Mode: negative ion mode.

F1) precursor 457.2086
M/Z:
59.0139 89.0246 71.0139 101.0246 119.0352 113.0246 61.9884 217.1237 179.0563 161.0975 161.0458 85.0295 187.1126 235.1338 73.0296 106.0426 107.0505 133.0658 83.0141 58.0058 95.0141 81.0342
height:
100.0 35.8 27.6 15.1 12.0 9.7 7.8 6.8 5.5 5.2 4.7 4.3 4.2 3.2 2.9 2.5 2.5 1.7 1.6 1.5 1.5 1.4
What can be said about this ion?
Ion formula C22H33O10-; adduct and structure open. (p = 0.99). Energy setting: 27.5.
Assigned peaks: 59.0139 C2H3O2-; 71.0139 C3H3O2-; 85.0295 C4H5O2-; 89.0246 C3H5O3-; 101.0246 C4H5O3-; 113.0246 C5H5O3-; 119.0352 C4H7O4-; 161.0458 C6H9O5-; 161.0975 C11H13O-; 179.0563 C6H11O6-; 187.1126 C13H15O-; 217.1237 C14H17O2-
Candidates for C21H32O8 [M+HCOO]-, with the chance of each: CC(=O)OCC1OC(OC(C)C=CC2C(C)=CC(=O)CC2(C)C)C(O)C(O)C1O (0.43); CC(=O)OC1C(OC(C)C=CC2C(C)=CC(=O)CC2(C)C)OC(CO)C(O)C1O (in silico) (0.03); something else (0.54)

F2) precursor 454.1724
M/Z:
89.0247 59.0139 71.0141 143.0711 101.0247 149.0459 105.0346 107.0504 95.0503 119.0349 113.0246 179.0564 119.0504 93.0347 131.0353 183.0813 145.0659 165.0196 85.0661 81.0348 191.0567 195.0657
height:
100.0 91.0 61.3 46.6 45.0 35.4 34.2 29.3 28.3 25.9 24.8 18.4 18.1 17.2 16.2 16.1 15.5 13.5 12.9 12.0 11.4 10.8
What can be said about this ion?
Ion C21H28NO10-, likely [M-H]- of C21H29NO10; structure open. (p = 0.80). Energy setting: 27.5.
Assigned peaks: 59.0139 C2H3O2-; 71.0141 C3H3O2-; 81.0348 C5H5O-; 85.0661 C5H9O-; 89.0247 C3H5O3-; 93.0347 C6H5O-; 95.0503 C6H7O-; 101.0247 C4H5O3-; 105.0346 C7H5O-; 107.0504 C7H7O-; 113.0246 C5H5O3-; 119.0349 C4H7O4-; 119.0504 C8H7O-; 131.0353 C5H7O4-; 143.0711 C7H11O3-; 145.0659 C10H9O-; 149.0459 C5H9O5-; 165.0196 C8H5O4-; 179.0564 C6H11O6-; 183.0813 C13H11O-; 191.0567 C7H11O6-
Candidates for C21H29NO10 [M-H]-, with the chance of each: Makomotine B, OCC1(O)COC(OCC2OC(OCCc3c[nH]c4ccccc34)C(O)C(O)C2O)C1O (0.21); N#CC(CC1OC(COC2OC(CO)C(O)C(O)C2O)C(O)C(O)C1O)c1ccccc1 (0.16); N#CC(OC1CC(COC2OC(CO)C(O)C(O)C2O)C(O)C(O)C1O)c1ccccc1 (0.08); Tryptophol [xylosyl-(1->6)-glucoside], OC1COC(OCC2OC(OCCc3c[nH]c4ccccc34)C(O)C(O)C2O)C(O)C1O (0.07); something else (0.48)

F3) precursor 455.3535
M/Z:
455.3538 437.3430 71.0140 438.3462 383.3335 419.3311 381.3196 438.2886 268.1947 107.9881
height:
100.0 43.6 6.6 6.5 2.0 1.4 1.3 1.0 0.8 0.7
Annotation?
Ion formula C30H47O3-; adduct and structure open. (p = 1.00). Energy setting: 27.5.
Assigned peaks: 71.0140 C3H3O2-; 383.3335 C27H43O- (C3H4O2 lost); 437.3430 C30H45O2- (H2O lost); 455.3538 C30H47O3- precursor

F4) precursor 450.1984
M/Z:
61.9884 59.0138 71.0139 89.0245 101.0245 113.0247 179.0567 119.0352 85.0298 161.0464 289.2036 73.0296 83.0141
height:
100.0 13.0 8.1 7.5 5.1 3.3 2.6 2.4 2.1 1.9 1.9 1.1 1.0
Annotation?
Precursor ion composition C19H32NO11-; no structure assigned. Energy setting: 27.5.
Assigned peaks: 59.0138 C2H3O2-; 71.0139 C3H3O2-; 89.0245 C3H5O3-; 101.0245 C4H5O3-

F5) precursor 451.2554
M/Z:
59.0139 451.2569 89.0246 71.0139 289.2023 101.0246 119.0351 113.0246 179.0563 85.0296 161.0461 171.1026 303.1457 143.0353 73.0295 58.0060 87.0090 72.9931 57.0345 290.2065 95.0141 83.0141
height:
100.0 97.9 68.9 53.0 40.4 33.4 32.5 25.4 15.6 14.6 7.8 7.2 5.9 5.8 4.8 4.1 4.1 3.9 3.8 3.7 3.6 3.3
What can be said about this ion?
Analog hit: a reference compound | CCCCCCCCCCCCOC1OC(CO)C(OC2OC(CO)C(O)C(O)C2O)C(O)C1O | [M-H]- | delta -58.0419 | -C3H6O. That gives C21H40O10 ([M-H]-). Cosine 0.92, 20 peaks. Energy setting: 27.5.
Assigned peaks: 57.0345 C3H5O-; 59.0139 C2H3O2-; 71.0139 C3H3O2-; 72.9931 C2HO3-; 73.0295 C3H5O2-; 83.0141 C4H3O2-; 85.0296 C4H5O2-; 87.0090 C3H3O3-; 89.0246 C3H5O3-; 95.0141 C5H3O2-; 101.0246 C4H5O3-; 113.0246 C5H5O3-; 119.0351 C4H7O4-; 143.0353 C6H7O4-; 161.0461 C6H9O5-; 179.0563 C6H11O6-; 289.2023 C15H29O5-; 451.2569 C21H39O10- precursor

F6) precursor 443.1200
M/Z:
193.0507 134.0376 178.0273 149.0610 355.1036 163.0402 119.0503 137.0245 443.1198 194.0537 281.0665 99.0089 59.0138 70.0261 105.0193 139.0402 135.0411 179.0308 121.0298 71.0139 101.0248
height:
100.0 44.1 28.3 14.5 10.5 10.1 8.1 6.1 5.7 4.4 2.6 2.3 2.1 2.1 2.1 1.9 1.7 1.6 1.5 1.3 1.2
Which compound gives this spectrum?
Ion C19H23O12-, likely [M-H]- of C19H24O12; structure open. (p = 0.98). Energy setting: 27.5.
Assigned peaks: 119.0503 C8H7O-; 134.0376 C8H6O2-•; 137.0245 C7H5O3-; 149.0610 C9H9O2-; 163.0402 C9H7O3-; 178.0273 C9H6O4-•; 193.0507 C10H9O4-; 355.1036 C16H19O9- (C3H4O3 lost); 443.1198 C19H23O12- precursor

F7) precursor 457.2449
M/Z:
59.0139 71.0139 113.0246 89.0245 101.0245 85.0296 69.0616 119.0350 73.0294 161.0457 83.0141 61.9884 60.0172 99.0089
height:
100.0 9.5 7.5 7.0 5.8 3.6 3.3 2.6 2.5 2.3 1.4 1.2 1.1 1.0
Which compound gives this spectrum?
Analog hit: a known compound | CC1=CC2C(CC1OC1OC(CO)C(O)C(O)C1O)C(C)CC(=O)C2C(C)C | [M+HCOO]- | delta +14.0157 | +CH2. Likely C22H36O7, observed as [M+HCOO]-. Likely change: one more CH2 (methylated form or homolog). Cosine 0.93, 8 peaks. Energy setting: 27.5.
Assigned peaks: 59.0139 C2H3O2-; 71.0139 C3H3O2-; 73.0294 C3H5O2-; 85.0296 C4H5O2-; 89.0245 C3H5O3-; 101.0245 C4H5O3-; 113.0246 C5H5O3-; 161.0457 C6H9O5-

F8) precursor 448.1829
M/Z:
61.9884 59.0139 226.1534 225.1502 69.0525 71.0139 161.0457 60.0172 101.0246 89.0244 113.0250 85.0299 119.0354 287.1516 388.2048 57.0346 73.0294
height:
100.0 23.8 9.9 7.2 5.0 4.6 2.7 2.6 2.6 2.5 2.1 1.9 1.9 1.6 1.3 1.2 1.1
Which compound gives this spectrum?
Precursor ion composition C19H30NO11-; no structure assigned. Energy setting: 27.5.
Assigned peaks: 59.0139 C2H3O2-; 71.0139 C3H3O2-; 225.1502 C13H21O3-

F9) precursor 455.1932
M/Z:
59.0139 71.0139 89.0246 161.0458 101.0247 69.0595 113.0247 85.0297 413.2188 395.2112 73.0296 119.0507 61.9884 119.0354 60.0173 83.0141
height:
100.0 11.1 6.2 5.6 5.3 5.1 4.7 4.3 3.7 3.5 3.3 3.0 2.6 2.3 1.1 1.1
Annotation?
Ion formula C22H31O10-; adduct and structure open. (p = 0.99). Energy setting: 27.5.
Assigned peaks: 59.0139 C2H3O2-; 71.0139 C3H3O2-; 85.0297 C4H5O2-; 89.0246 C3H5O3-; 101.0247 C4H5O3-; 113.0247 C5H5O3-; 161.0458 C6H9O5-
Candidates for C20H28O8 [M+CH3COO]-, with the chance of each: Lobetyolin, CC=CC#CC#CC(O)C(C=CCCCO)OC1OC(CO)C(O)C(O)C1O (0.10); Cc1cc2c(c(C)c1CCO)C(=O)C(C)C2OC1OC(CO)C(O)C(O)C1O (0.09); Pteroside C, Cc1cc2c(c(C)c1CCOC1OC(CO)C(O)C(O)C1O)C(=O)C(C)C2O (0.05); OCCC(O)CCC=CC#CC#CC=CCOC1OC(CO)C(O)C(O)C1O (0.03); something else (0.73)

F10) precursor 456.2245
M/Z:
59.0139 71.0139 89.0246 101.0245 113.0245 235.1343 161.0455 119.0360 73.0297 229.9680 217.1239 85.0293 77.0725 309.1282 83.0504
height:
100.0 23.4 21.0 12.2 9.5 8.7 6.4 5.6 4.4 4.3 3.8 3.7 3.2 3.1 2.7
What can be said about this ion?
Ion formula probably C22H34NO9-. (p = 0.76). Energy setting: 27.5.
Assigned peaks: 59.0139 C2H3O2-; 71.0139 C3H3O2-; 73.0297 C3H5O2-; 89.0246 C3H5O3-; 101.0245 C4H5O3-; 113.0245 C5H5O3-; 119.0360 C4H7O4-; 161.0455 C6H9O5-; 235.1343 C14H19O3-

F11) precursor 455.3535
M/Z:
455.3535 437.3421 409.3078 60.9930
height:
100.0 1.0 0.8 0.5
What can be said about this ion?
Ion formula C30H47O3-; adduct and structure open. Likely class: Prenol lipids. (p = 1.00). Energy setting: 27.5.
Assigned peaks: 60.9930 CHO3-; 437.3421 C30H45O2- (H2O lost); 455.3535 C30H47O3- precursor

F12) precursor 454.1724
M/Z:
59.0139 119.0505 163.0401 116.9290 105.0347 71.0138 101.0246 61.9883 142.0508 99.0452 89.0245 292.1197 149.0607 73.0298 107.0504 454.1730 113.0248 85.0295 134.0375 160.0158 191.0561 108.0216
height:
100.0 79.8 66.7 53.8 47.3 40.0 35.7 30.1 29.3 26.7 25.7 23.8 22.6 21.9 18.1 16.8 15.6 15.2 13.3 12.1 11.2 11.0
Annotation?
Ion formula probably C21H28NO10-. (p = 0.66). Energy setting: 27.5.
Assigned peaks: 59.0139 C2H3O2-; 71.0138 C3H3O2-; 73.0298 C3H5O2-; 85.0295 C4H5O2-; 89.0245 C3H5O3-; 99.0452 C5H7O2-; 101.0246 C4H5O3-; 105.0347 C7H5O-; 107.0504 C7H7O-; 108.0216 C6H4O2-•; 113.0248 C5H5O3-; 119.0505 C8H7O-; 134.0375 C8H6O2-•; 142.0508 C6H8NO3-; 149.0607 C9H9O2-; 163.0401 C9H7O3-; 191.0561 C7H11O6-; 292.1197 C15H18NO5-; 454.1730 C21H28NO10- precursor

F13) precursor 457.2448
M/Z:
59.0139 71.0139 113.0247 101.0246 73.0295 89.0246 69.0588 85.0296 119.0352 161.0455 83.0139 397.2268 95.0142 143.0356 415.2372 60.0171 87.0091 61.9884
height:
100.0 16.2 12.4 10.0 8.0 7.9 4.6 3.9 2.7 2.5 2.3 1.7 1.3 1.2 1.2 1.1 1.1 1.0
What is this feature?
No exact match. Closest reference: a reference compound, CC1=CC2C(CC1OC1OC(CO)C(O)C(O)C1O)C(C)CC(=O)C2C(C)C ([M+HCOO]- 443.2287), shifted by +14.0157 (+CH2). So [M+HCOO]- of C22H36O7. Likely change: one more CH2 (methylated form or homolog). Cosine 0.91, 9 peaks. Energy setting: 27.5.
Assigned peaks: 59.0139 C2H3O2-; 71.0139 C3H3O2-; 73.0295 C3H5O2-; 85.0296 C4H5O2-; 89.0246 C3H5O3-; 101.0246 C4H5O3-; 113.0247 C5H5O3-; 161.0455 C6H9O5-

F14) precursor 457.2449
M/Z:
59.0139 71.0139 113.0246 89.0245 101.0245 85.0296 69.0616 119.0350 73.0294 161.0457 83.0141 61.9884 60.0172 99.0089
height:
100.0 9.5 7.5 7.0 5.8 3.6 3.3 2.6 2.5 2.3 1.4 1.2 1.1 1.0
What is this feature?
Level 3: related to the [M+HCOO]- ion of a known compound, CC1=CC2C(CC1OC1OC(CO)C(O)C(O)C1O)C(C)CC(=O)C2C(C)C, with +CH2 (+14.0157 Da). Formula C22H36O7, [M+HCOO]-. Probably one more CH2 (methylated form or homolog); the site is not known. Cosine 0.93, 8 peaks. Energy setting: 27.5.
Assigned peaks: 59.0139 C2H3O2-; 71.0139 C3H3O2-; 73.0294 C3H5O2-; 85.0296 C4H5O2-; 89.0245 C3H5O3-; 101.0245 C4H5O3-; 113.0246 C5H5O3-; 161.0457 C6H9O5-

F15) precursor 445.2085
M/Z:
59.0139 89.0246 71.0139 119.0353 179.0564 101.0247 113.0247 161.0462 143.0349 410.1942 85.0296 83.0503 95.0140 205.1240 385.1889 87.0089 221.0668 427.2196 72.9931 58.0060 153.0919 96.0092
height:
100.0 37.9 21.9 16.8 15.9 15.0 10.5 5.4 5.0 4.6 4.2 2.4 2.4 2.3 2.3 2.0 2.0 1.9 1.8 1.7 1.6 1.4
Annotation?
Ion C21H33O10-, likely [M-H]- of C21H34O10; structure open. Likely class: Prenol lipids. (p = 0.72). Energy setting: 27.5.
Assigned peaks: 59.0139 C2H3O2-; 71.0139 C3H3O2-; 85.0296 C4H5O2-; 89.0246 C3H5O3-; 101.0247 C4H5O3-; 113.0247 C5H5O3-; 119.0353 C4H7O4-; 143.0349 C6H7O4-; 161.0462 C6H9O5-; 179.0564 C6H11O6-
Candidates, with the chance of each: CC(C=CC1(O)C(C)(C)CC(OC2OC(CO)C(O)C(O)C2O)CC1(C)O)=CC(=O)O as [M-H]- (0.05); CC(=O)C=CC=C1C(C)(C)CC(OC2OC(CO)C(O)C(O)C2O)CC1(C)O as [M+HCOO]- (0.04); CC(=CCC(COC1OC(CO)C(O)C(O)C1O)C(C)C(=O)O)CC1CC(C)C(=O)O1 as [M-H]- (0.03); something else (0.88)

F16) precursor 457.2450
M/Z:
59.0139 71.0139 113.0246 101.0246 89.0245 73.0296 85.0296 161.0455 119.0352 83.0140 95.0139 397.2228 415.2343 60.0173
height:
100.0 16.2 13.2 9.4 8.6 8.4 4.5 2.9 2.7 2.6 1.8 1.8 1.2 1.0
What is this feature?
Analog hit: a known compound | CC1=CC2C(CC1OC1OC(CO)C(O)C(O)C1O)C(C)CC(=O)C2C(C)C | [M+HCOO]- | delta +14.0157 | +CH2. Likely C22H36O7, observed as [M+HCOO]-. Reads as one more CH2 (methylated form or homolog). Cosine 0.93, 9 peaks. Energy setting: 27.5.
Assigned peaks: 59.0139 C2H3O2-; 71.0139 C3H3O2-; 73.0296 C3H5O2-; 85.0296 C4H5O2-; 89.0245 C3H5O3-; 101.0246 C4H5O3-; 113.0246 C5H5O3-; 161.0455 C6H9O5-

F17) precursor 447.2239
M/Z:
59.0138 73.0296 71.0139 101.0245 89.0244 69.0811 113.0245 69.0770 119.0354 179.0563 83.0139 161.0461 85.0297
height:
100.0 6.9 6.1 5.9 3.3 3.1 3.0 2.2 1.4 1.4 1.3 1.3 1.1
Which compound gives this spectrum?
Ion formula C21H35O10-; adduct and structure open. Likely class: Prenol lipids. (p = 1.00). Energy setting: 27.5.
Assigned peaks: 59.0138 C2H3O2-; 71.0139 C3H3O2-; 73.0296 C3H5O2-; 101.0245 C4H5O3-

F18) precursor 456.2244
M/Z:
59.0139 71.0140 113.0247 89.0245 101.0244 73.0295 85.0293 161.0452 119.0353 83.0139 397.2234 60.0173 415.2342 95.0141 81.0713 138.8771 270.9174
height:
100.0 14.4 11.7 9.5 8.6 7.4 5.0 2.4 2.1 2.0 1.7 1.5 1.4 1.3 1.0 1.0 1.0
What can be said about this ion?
Ion formula probably C22H34NO9-. (p = 0.76). Energy setting: 27.5.
Assigned peaks: 59.0139 C2H3O2-; 71.0140 C3H3O2-; 73.0295 C3H5O2-; 85.0293 C4H5O2-; 89.0245 C3H5O3-; 101.0244 C4H5O3-; 113.0247 C5H5O3-

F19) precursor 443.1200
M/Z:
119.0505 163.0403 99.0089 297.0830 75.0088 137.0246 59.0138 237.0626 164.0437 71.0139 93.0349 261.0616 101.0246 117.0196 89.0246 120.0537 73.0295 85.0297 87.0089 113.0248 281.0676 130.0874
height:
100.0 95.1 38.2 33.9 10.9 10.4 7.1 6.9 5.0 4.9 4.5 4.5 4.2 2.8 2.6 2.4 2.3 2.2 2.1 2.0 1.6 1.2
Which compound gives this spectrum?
Ion C19H23O12-, likely [M-H]- of C19H24O12; structure open. (p = 0.96). Energy setting: 27.5.
Assigned peaks: 59.0138 C2H3O2-; 71.0139 C3H3O2-; 75.0088 C2H3O3-; 93.0349 C6H5O-; 99.0089 C4H3O3-; 101.0246 C4H5O3-; 119.0505 C8H7O-; 137.0246 C7H5O3-; 163.0403 C9H7O3-; 237.0626 C8H13O8-; 261.0616 C10H13O8-; 297.0830 C10H17O10-

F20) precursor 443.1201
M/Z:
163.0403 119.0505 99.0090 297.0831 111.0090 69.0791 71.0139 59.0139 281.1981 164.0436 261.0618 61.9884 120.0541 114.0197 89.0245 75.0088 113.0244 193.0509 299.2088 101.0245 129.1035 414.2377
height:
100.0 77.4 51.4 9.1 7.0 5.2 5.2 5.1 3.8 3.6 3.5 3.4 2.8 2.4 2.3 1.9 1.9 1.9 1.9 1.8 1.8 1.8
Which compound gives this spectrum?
Ion C19H23O12-, likely [M-H]- of C19H24O12; structure open. (p = 0.96). Energy setting: 27.5.
Assigned peaks: 59.0139 C2H3O2-; 71.0139 C3H3O2-; 99.0090 C4H3O3-; 111.0090 C5H3O3-; 119.0505 C8H7O-; 163.0403 C9H7O3-; 297.0831 C10H17O10-

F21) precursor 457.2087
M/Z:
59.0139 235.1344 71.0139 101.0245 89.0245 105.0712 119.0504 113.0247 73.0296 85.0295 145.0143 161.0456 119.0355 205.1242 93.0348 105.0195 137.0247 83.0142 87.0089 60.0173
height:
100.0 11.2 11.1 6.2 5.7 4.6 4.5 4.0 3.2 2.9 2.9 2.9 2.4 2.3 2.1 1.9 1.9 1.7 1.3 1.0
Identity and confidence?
Ion formula C22H33O10-; adduct and structure open. (p = 0.99). Energy setting: 27.5.
Assigned peaks: 59.0139 C2H3O2-; 71.0139 C3H3O2-; 89.0245 C3H5O3-; 101.0245 C4H5O3-; 105.0712 C8H9-; 113.0247 C5H5O3-; 119.0504 C8H7O-; 235.1344 C14H19O3-
Candidates for C21H32O8 [M+HCOO]-, with the chance of each: CC(=O)OCC1OC(OC(C)C=CC2C(C)=CC(=O)CC2(C)C)C(O)C(O)C1O (0.43); CC(=O)OC1C(OC(C)C=CC2C(C)=CC(=O)CC2(C)C)OC(CO)C(O)C1O (in silico) (0.03); something else (0.54)

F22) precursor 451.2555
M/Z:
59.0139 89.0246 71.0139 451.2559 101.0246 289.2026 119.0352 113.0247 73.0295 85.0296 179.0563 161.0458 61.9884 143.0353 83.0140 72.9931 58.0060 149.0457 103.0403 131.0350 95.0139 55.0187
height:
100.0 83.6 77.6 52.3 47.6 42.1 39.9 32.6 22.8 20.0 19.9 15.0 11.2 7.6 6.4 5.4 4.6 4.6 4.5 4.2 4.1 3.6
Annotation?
Level 3: related to the [M-H]- ion of a known compound, CCCCCCCCCCCCOC1OC(CO)C(OC2OC(CO)C(O)C(O)C2O)C(O)C1O, with -C3H6O (-58.0419 Da). So [M-H]- of C21H40O10. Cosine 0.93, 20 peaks. Energy setting: 27.5.
Assigned peaks: 55.0187 C3H3O-; 59.0139 C2H3O2-; 71.0139 C3H3O2-; 72.9931 C2HO3-; 73.0295 C3H5O2-; 83.0140 C4H3O2-; 85.0296 C4H5O2-; 89.0246 C3H5O3-; 95.0139 C5H3O2-; 101.0246 C4H5O3-; 113.0247 C5H5O3-; 119.0352 C4H7O4-; 131.0350 C5H7O4-; 143.0353 C6H7O4-; 149.0457 C5H9O5-; 161.0458 C6H9O5-; 179.0563 C6H11O6-; 289.2026 C15H29O5-; 451.2559 C21H39O10- precursor

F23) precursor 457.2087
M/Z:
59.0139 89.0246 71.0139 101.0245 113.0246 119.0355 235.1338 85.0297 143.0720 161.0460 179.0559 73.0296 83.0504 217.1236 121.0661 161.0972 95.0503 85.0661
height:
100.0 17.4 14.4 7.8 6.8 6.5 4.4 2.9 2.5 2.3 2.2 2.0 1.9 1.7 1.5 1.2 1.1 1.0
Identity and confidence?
Ion formula C22H33O10-; adduct and structure open. (p = 0.99). Energy setting: 27.5.
Assigned peaks: 59.0139 C2H3O2-; 71.0139 C3H3O2-; 89.0246 C3H5O3-; 101.0245 C4H5O3-; 113.0246 C5H5O3-; 119.0355 C4H7O4-; 235.1338 C14H19O3-
Candidates for C21H32O8 [M+HCOO]-, with the chance of each: CC(=O)OCC1OC(OC(C)C=CC2C(C)=CC(=O)CC2(C)C)C(O)C(O)C1O (0.43); CC(=O)OC1C(OC(C)C=CC2C(C)=CC(=O)CC2(C)C)OC(CO)C(O)C1O (in silico) (0.03); something else (0.54)

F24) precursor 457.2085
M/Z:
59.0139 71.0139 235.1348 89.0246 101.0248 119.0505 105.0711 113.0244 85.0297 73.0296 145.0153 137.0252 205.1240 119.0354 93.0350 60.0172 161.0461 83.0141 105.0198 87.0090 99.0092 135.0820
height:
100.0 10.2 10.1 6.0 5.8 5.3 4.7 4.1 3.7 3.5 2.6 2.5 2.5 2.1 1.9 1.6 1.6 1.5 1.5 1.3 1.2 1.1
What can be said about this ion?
Ion formula C22H33O10-; adduct and structure open. (p = 0.99). Energy setting: 27.5.
Assigned peaks: 59.0139 C2H3O2-; 71.0139 C3H3O2-; 89.0246 C3H5O3-; 101.0248 C4H5O3-; 105.0711 C8H9-; 113.0244 C5H5O3-; 119.0505 C8H7O-; 235.1348 C14H19O3-
Candidates for C21H32O8 [M+HCOO]-, with the chance of each: CC(=O)OCC1OC(OC(C)C=CC2C(C)=CC(=O)CC2(C)C)C(O)C(O)C1O (0.43); CC(=O)OC1C(OC(C)C=CC2C(C)=CC(=O)CC2(C)C)OC(CO)C(O)C1O (in silico) (0.03); something else (0.54)

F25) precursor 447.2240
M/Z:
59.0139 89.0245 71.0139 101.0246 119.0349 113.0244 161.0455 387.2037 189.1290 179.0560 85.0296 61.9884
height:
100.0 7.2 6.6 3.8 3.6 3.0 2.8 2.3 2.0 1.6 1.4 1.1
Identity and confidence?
Ion formula C21H35O10-; adduct and structure open. Likely class: Prenol lipids. (p = 1.00). Energy setting: 27.5.
Assigned peaks: 59.0139 C2H3O2-; 71.0139 C3H3O2-; 89.0245 C3H5O3-

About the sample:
Source given for the study: Platycodon grandiflorus
Mass spectrometer: Q Exactive
Dataset: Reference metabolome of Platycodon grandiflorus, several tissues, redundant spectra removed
